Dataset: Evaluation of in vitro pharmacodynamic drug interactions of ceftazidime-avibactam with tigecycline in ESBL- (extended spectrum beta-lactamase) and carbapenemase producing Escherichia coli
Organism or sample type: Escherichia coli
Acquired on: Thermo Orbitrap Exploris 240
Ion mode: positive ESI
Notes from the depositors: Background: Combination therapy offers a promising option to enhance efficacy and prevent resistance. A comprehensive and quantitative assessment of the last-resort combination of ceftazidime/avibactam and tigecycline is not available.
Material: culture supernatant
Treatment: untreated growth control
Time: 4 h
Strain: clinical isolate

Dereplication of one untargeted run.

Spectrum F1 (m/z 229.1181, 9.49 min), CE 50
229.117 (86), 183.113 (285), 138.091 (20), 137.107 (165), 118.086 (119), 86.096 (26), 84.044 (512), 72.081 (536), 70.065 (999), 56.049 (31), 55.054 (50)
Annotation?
Level 3: C10H16N2O4 | [M+H]+ | Pyroglutamylvaline or isomer | CC(C)C(NC(=O)C1CCC(=O)N1)C(=O)O. (Organic acids and derivatives > Carboxylic acids and derivatives).
Peak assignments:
55.054 C4H7+
56.049 C3H6N+
70.065 C4H8N+
72.081 C4H10N+
84.044 C4H6NO+
86.096 C5H12N+
118.086 C5H12NO2+
138.091 C8H12NO+ loss of C2H5NO3
183.113 C9H15N2O2+ loss of CH2O2
229.117 precursor

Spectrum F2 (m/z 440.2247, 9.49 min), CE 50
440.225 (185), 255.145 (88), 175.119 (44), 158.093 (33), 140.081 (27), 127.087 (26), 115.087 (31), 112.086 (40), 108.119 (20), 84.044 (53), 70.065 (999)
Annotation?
Likely formula C18H29N7O6 ([M+H]+, ion C18H30N7O6+). Class: Polypeptides.
Chance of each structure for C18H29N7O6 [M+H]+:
N=C(N)NCCCC(NC(=O)C1CCCN1C(=O)CNC(=O)C1CCC(=O)N1)C(=O)O (in silico) 0.16
not listed 0.84
Peak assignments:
70.065 C4H8N+
84.044 C4H6NO+
112.086 C5H10N3+
175.119 C6H15N4O2+
255.145 C11H19N4O3+
440.225 precursor

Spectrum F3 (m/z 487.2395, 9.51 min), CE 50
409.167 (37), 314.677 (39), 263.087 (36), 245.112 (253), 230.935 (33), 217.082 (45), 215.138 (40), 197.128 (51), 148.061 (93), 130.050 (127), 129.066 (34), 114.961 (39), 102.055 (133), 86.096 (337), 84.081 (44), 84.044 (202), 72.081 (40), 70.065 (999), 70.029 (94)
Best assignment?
Likely formula C21H34N4O9 ([M+H]+, ion C21H35N4O9+). Class: Polypeptides.
Peak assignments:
70.029 C3H4NO+
70.065 C4H8N+
72.081 C4H10N+
84.044 C4H6NO+
84.081 C5H10N+
86.096 C5H12N+
102.055 C4H8NO2+
130.050 C5H8NO3+
148.061 C5H10NO4+
197.128 C10H17N2O2+
215.138 C10H19N2O3+
217.082 C8H13N2O5+
245.112 C10H17N2O5+

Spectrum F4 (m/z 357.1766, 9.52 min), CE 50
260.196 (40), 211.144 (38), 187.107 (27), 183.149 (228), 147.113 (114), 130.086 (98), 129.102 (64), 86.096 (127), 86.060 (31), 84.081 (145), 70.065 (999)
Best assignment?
Likely formula C15H24N4O6 ([M+H]+, ion C15H25N4O6+).
Chance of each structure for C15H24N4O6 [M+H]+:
CC(NC(=O)C1CCCN1C(=O)CNC(=O)C1CC(O)CN1)C(=O)O (in silico) 0.18
not listed 0.82
Peak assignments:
70.065 C4H8N+
84.081 C5H10N+
86.096 C5H12N+
129.102 C6H13N2O+
130.086 C6H12NO2+
147.113 C6H15N2O2+
183.149 C10H19N2O+

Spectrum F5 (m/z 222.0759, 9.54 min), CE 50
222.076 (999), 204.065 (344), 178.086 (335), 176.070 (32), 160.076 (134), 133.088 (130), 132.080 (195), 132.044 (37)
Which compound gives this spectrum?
Likely formula C11H11NO4 ([M+H]+, ion C11H12NO4+).
Chance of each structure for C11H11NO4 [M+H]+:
3,4-dihydro-2H-quinoline-1,6-dicarboxylic acid, O=C(O)c1ccc2c(c1)CCCN2C(=O)O 0.08
4-(5-methyl-2-oxo-1,3-oxazolidin-3-yl)benzoic acid, CC1CN(c2ccc(C(=O)O)cc2)C(=O)O1 0.03
not listed 0.89
Peak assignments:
132.044 C8H6NO+ loss of C3H6O3
132.080 C9H10N+ loss of C2H2O4
133.088 C9H11N+•
160.076 C10H10NO+ loss of CH2O3
176.070 C10H10NO2+ loss of CH2O2
178.086 C10H12NO2+ loss of CO2
204.065 C11H10NO3+ loss of H2O
222.076 precursor

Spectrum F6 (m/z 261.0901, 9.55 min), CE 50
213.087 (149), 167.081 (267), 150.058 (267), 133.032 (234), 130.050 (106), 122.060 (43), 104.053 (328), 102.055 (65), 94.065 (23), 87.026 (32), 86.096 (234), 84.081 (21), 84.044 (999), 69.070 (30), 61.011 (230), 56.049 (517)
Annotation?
Tentative: PyroGlu-Met (C10H16N2O4S, [M+H]+), CSCCC(NC(=O)C1CCC(=O)N1)C(=O)O, or a close isomer. Compound class: Organic acids and derivatives / Carboxylic acids and derivatives.
Peak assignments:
84.044 C4H6NO+
84.081 C5H10N+
86.096 C5H12N+
94.065 C6H8N+
102.055 C4H8NO2+
104.053 C4H10NS+
122.060 C7H8NO+
130.050 C5H8NO3+
133.032 C5H9O2S+
150.058 C5H12NO2S+
167.081 C8H11N2O2+ loss of C2H6O2S
213.087 C9H13N2O4+ loss of CH4S

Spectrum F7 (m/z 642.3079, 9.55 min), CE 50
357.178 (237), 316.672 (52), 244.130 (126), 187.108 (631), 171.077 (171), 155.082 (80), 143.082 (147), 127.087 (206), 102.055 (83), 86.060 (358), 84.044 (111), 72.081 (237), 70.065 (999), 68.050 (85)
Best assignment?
Likely formula C27H43N7O11 ([M+H]+, ion C27H44N7O11+).
Peak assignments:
68.050 C4H6N+
70.065 C4H8N+
72.081 C4H10N+
84.044 C4H6NO+
86.060 C4H8NO+
102.055 C4H8NO2+
127.087 C6H11N2O+
143.082 C6H11N2O2+
155.082 C7H11N2O2+
171.077 C7H11N2O3+
187.108 C8H15N2O3+
357.178 C17H27NO7+•

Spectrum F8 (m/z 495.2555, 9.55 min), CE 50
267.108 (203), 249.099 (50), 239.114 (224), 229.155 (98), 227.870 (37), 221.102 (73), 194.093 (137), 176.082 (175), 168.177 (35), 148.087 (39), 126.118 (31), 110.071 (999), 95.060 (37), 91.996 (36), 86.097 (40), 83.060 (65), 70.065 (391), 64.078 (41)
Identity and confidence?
Ion formula C22H35N6O7+; adduct and structure open. Class: Polypeptides.
Peak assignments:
70.065 C4H8N+
83.060 C4H7N2+
110.071 C5H8N3+
176.082 C9H10N3O+
194.093 C9H12N3O2+
221.102 C9H17O6+
229.155 C11H21N2O3+
239.114 C10H15N4O3+
249.099 C11H13N4O3+
267.108 C11H15N4O4+

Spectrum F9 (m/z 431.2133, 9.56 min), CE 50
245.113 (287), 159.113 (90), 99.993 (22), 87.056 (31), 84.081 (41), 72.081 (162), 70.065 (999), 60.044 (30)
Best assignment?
Likely formula C18H30N4O8 ([M+H]+, ion C18H31N4O8+).
Chance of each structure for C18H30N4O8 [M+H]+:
CC(C)C(NC(=O)C(N)CO)C(=O)N1CCCC1C(=O)NC(CCC(=O)O)C(=O)O (in silico) 0.15
not listed 0.85
Peak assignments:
70.065 C4H8N+
72.081 C4H10N+
84.081 C5H10N+
159.113 C7H15N2O2+
245.113 C10H17N2O5+

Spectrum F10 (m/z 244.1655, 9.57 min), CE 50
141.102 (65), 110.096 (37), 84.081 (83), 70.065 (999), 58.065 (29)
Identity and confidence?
Ion formula C11H22N3O3+; adduct and structure open. Class: Carboxylic acids and derivatives. Possibly formed in the source.
Peak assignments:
70.065 C4H8N+
84.081 C5H10N+
141.102 C7H13N2O+

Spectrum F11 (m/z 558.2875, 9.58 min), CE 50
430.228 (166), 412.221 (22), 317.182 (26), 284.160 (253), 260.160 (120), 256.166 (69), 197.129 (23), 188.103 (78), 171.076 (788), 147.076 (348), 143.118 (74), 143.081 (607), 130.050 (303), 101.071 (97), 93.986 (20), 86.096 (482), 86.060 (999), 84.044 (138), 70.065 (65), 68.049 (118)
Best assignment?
Likely formula C23H39N7O9 ([M+H]+, ion C23H40N7O9+).
Peak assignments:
68.049 C4H6N+
70.065 C4H8N+
84.044 C4H6NO+
86.060 C4H8NO+
86.096 C5H12N+
101.071 C4H9N2O+
130.050 C5H8NO3+
143.081 C6H11N2O2+
143.118 C7H15N2O+
147.076 C5H11N2O3+
171.076 C7H11N2O3+
188.103 C7H14N3O3+
256.166 C12H22N3O3+
260.160 C11H22N3O4+
284.160 C13H22N3O4+

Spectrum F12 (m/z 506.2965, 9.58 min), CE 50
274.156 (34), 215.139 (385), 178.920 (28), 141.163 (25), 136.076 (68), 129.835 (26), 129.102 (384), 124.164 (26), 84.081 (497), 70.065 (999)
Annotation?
Ion formula C25H40N5O6+; adduct and structure open. Class: Polypeptides.
Peak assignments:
70.065 C4H8N+
84.081 C5H10N+
129.102 C6H13N2O+
136.076 C8H10NO+
215.139 C10H19N2O3+

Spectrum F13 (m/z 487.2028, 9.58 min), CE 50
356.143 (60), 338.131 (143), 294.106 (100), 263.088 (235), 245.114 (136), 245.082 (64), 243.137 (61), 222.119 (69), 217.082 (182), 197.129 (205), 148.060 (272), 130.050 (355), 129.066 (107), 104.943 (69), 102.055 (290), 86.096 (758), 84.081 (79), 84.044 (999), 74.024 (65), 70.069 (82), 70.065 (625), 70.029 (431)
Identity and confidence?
Likely formula C20H30N4O10 ([M+H]+, ion C20H31N4O10+).
Chance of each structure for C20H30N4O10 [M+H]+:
CCC(C)C(NC(=O)C1CCC(=O)N1)C(=O)NC(CC(=O)O)C(=O)NC(CCC(=O)O)C(=O)O (in silico) 0.07
CC(C)CC(NC(=O)C1CCC(=O)N1)C(=O)NC(CC(=O)O)C(=O)NC(CCC(=O)O)C(=O)O (in silico) 0.05
not listed 0.88
Peak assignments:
70.029 C3H4NO+
70.065 C4H8N+
74.024 C2H4NO2+
84.044 C4H6NO+
84.081 C5H10N+
86.096 C5H12N+
102.055 C4H8NO2+
129.066 C5H9N2O2+
130.050 C5H8NO3+
148.060 C5H10NO4+
197.129 C10H17N2O2+
217.082 C8H13N2O5+
243.137 C16H19O2+
245.082 C15H9N4+
263.088 C9H15N2O7+

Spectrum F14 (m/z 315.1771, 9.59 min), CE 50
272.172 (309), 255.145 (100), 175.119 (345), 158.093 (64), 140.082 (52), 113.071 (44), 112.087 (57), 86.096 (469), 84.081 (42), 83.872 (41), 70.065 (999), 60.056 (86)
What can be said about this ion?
Likely formula C12H22N6O4 ([M+H]+, ion C12H23N6O4+). Class: Polypeptides.
Peak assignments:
70.065 C4H8N+
84.081 C5H10N+
86.096 C5H12N+
112.087 C5H10N3+
113.071 C5H9N2O+
140.082 C6H10N3O+
158.093 C6H12N3O2+
175.119 C6H15N4O2+
255.145 C11H19N4O3+ loss of CH4N2O
272.172 C11H22N5O3+ loss of HNCO

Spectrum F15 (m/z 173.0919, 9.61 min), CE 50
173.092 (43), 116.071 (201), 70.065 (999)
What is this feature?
Likely formula C7H12N2O3 ([M+H]+, ion C7H13N2O3+). Class: Carboxylic acids and derivatives.
Chance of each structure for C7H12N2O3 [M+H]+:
H-pro-gly-oh, O=C(O)CNC(=O)C1CCCN1 0.24
Glycyl-L-proline, NCC(=O)N1CCCC1C(=O)O 0.16
not listed 0.60
Peak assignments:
70.065 C4H8N+
116.071 C5H10NO2+ loss of C2H3NO
173.092 precursor

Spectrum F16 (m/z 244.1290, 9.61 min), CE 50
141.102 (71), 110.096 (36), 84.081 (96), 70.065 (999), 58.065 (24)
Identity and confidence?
Ion formula C10H18N3O4+; adduct and structure open.
Peak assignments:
70.065 C4H8N+
84.081 C5H10N+
141.102 C7H13N2O+

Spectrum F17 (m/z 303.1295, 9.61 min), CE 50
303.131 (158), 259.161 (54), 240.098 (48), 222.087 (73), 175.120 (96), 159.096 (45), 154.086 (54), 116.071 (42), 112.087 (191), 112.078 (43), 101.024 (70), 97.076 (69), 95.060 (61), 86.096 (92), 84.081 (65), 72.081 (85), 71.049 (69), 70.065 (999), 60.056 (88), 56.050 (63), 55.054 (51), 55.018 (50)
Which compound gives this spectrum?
Likely formula C11H18N4O6 ([M+H]+, ion C11H19N4O6+). Class: Carboxylic acids and derivatives.
Chance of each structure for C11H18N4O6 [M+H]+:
N=C(N)NCCCC(NC(=O)C(=O)CCC(=O)O)C(=O)O (in silico) 0.08
N=C(N)NCCCC(NC(=O)CCC(=O)C(=O)O)C(=O)O (in silico) 0.08
NC(N)=NCCCC(N)C(=O)OC(=O)CCC(=O)C(=O)O 0.03
not listed 0.81
Peak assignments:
55.018 C3H3O+
55.054 C4H7+
56.050 C3H6N+
70.065 C4H8N+
71.049 C4H7O+
72.081 C4H10N+
84.081 C5H10N+
86.096 C5H12N+
95.060 C5H7N2+
97.076 C5H9N2+
101.024 C4H5O3+
112.087 C5H10N3+
116.071 C5H10NO2+
154.086 C8H12NO2+
175.120 C6H15N4O2+
222.087 C10H12N3O3+ loss of CH7NO3
240.098 C10H14N3O4+ loss of CH5NO2
303.131 precursor

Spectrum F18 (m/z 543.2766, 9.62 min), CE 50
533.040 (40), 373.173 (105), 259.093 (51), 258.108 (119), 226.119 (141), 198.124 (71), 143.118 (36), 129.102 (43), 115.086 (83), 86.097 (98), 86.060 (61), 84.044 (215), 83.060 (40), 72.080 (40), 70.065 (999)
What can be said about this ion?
Likely formula C23H38N6O9 ([M+H]+, ion C23H39N6O9+).
Peak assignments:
70.065 C4H8N+
84.044 C4H6NO+
86.060 C4H8NO+
86.097 C5H12N+
115.086 C5H11N2O+
129.102 C6H13N2O+
198.124 C9H16N3O2+
226.119 C10H16N3O3+
258.108 C10H16N3O5+
259.093 C10H15N2O6+
373.173 C17H27NO8+•

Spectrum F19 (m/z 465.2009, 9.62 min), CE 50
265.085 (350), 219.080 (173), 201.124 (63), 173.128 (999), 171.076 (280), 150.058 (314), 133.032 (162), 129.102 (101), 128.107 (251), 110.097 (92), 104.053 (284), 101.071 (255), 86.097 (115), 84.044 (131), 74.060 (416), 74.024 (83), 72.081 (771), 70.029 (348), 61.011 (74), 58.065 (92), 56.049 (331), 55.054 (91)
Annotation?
Likely formula C18H32N4O8S ([M+H]+, ion C18H33N4O8S+). Class: Carboxylic acids and derivatives.
Chance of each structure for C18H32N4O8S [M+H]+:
CSCCC(NC(=O)C(CC(=O)O)NC(=O)C(NC(=O)C(N)C(C)O)C(C)C)C(=O)O (in silico) 0.06
CSCCC(NC(=O)CC(NC(=O)C(NC(=O)C(N)C(C)O)C(C)C)C(=O)O)C(=O)O (in silico) 0.05
not listed 0.89
Peak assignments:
55.054 C4H7+
56.049 C3H6N+
58.065 C3H8N+
61.011 C2H5S+
70.029 C3H4NO+
72.081 C4H10N+
74.024 C2H4NO2+
74.060 C3H8NO+
84.044 C4H6NO+
86.097 C5H12N+
101.071 C4H9N2O+
104.053 C4H10NS+
110.097 C7H12N+
128.107 C7H14NO+
129.102 C6H13N2O+
133.032 C5H9O2S+
150.058 C5H12NO2S+
171.076 C7H11N2O3+
173.128 C8H17N2O2+
265.085 C9H17N2O5S+

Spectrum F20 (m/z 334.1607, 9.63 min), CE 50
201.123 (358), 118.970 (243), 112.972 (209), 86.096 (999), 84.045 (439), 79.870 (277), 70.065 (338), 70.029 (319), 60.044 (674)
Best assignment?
Likely formula C13H23N3O7 ([M+H]+, ion C13H24N3O7+). Class: Polypeptides.
Peak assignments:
60.044 C2H6NO+
70.029 C3H4NO+
70.065 C4H8N+
84.045 C4H6NO+
86.096 C5H12N+
201.123 C9H17N2O3+
